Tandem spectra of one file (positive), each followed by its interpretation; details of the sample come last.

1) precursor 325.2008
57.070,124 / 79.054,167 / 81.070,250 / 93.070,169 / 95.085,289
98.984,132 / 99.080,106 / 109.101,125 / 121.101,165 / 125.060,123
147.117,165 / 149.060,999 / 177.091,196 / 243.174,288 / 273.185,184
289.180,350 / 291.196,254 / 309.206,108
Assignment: Ion formula probably C18H29O5+. Observed at 4.6 min.

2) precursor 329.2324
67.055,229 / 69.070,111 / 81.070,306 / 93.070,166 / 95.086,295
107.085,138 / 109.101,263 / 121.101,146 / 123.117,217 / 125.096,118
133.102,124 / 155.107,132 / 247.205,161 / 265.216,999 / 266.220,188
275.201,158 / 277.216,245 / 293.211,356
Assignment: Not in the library, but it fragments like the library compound (O=C(O)CCCCCCCCCCC(=O)CCCCC(=O)O) offset by +14.0157 = +CH2. Likely C18H32O5, observed as [M+H]+. The formula is firmer than the structure. Observed at 4.6 min.

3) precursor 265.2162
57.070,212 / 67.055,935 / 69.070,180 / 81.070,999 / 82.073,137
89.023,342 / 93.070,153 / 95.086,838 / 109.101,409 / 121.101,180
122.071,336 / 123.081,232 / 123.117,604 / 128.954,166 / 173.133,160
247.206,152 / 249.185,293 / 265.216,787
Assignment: Fragment formulas: 81.070 C6H9+, 67.055 C5H7+. Composition C17H29O2+; not identified further. Observed at 4.6 min.

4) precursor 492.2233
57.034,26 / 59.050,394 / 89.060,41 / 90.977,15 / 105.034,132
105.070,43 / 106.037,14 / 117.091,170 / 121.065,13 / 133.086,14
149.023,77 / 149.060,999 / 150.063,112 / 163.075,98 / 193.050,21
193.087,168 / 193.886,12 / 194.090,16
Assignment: Fragment formulas: 193.087 C11H13O3+, 163.075 C10H11O2+, 149.060 C9H9O2+, 117.091 C6H13O2+, 105.034 C7H5O+, 59.050 C3H7O+. Likely formula C25H30O9 ([M+NH4]+, ion C25H34NO9+). Class: Benzene and substituted derivatives. Observed at 4.7 min.

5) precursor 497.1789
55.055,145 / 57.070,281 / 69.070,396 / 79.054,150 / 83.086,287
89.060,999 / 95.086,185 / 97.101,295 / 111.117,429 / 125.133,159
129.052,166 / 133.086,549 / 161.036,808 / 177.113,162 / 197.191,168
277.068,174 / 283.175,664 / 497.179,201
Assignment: Likely formula C25H30O9 ([M+Na]+, ion C25H30NaO9+). Class: Benzene and substituted derivatives. Another ion of the same compound would help confirm this. Observed at 4.7 min.

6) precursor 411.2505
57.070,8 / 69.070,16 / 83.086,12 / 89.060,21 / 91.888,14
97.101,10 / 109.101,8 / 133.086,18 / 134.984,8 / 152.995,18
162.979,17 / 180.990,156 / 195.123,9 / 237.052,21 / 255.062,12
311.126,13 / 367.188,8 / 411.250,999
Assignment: Composition C24H36NaO4+; not identified further. Another ion of the same compound would help confirm this. Observed at 4.8 min.

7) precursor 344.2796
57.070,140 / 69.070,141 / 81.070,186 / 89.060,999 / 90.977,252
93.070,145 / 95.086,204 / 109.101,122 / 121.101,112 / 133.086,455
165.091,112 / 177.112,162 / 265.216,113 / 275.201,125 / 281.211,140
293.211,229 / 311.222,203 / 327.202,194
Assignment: Fragments: 95.086 C7H11+, 93.070 C7H9+, 81.070 C6H9+, 69.070 C5H9+. Likely formula C19H34O4 ([M+NH4]+, ion C19H38NO4+). Observed at 4.9 min.
Ranked candidates for C19H34O4 [M+NH4]+: Avocadyne Acetate, C#CCCCCCCCCCCCC(O)CC(O)COC(C)=O (22%); 4-hydroxy-5-methoxy-5-methyl-3-tridecylideneoxolan-2-one, CCCCCCCCCCCCC=C1C(=O)OC(C)(OC)C1O (6%); CCCCC(C)CC1(CC)C=C(CC)C(CC(=O)OCC)OO1 (4%); 1,2-dihydroxyheptadec-16-yn-4-yl acetate, C#CCCCCCCCCCCCC(CC(O)CO)OC(C)=O (4%); something else (64%)

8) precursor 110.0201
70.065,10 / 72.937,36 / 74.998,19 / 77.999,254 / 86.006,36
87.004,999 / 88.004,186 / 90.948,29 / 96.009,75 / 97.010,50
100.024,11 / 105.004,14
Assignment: Not annotated. Observed at 5.0 min.

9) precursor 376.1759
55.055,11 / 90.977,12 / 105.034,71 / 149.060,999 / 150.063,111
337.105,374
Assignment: Peaks explained: 149.060 C9H9O2+, 105.034 C7H5O+. Triethylene glycol dibenzoate, O=C(OCCOCCOCCOC(=O)c1ccccc1)c1ccccc1; C20H22O6, [M+NH4]+. No standard was run. Class: Benzene and substituted derivatives. Observed at 5.1 min.
Ranked candidates for C20H22O6 [M+NH4]+: Triethylene glycol dibenzoate, O=C(OCCOCCOCCOC(=O)c1ccccc1)c1ccccc1 (90%); something else (10%)

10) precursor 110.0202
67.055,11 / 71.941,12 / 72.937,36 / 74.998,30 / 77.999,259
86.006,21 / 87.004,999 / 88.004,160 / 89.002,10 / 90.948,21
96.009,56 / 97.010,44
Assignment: Unassigned. Observed at 5.2 min.

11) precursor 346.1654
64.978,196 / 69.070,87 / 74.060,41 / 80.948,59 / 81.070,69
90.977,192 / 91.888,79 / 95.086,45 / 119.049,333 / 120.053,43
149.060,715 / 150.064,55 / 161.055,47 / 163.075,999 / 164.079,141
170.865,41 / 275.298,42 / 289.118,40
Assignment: Fragments: 163.075 C10H11O2+, 149.060 C9H9O2+. Likely formula C19H20O5 ([M+NH4]+, ion C19H24NO5+). Class: Benzene and substituted derivatives. Observed at 5.3 min.
Ranked candidates for C19H20O5 [M+NH4]+: 2-(2-benzoyloxyethoxy)ethyl 4-methylbenzoate, Cc1ccc(C(=O)OCCOCCOC(=O)c2ccccc2)cc1 (39%); Cc1cccc(C(=O)OCCOCCOC(=O)c2ccccc2)c1 (in silico) (4%); something else (57%)

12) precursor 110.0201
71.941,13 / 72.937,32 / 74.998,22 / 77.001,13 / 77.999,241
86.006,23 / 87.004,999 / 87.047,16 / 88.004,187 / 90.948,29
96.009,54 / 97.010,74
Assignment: Unassigned. Observed at 5.5 min.

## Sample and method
Organism or sample type: Homo sapiens
Acquired on: Q Exactive
Study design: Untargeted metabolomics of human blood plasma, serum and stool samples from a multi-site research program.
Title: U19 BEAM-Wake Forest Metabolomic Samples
Keywords: Serum, Plasma, Fecal
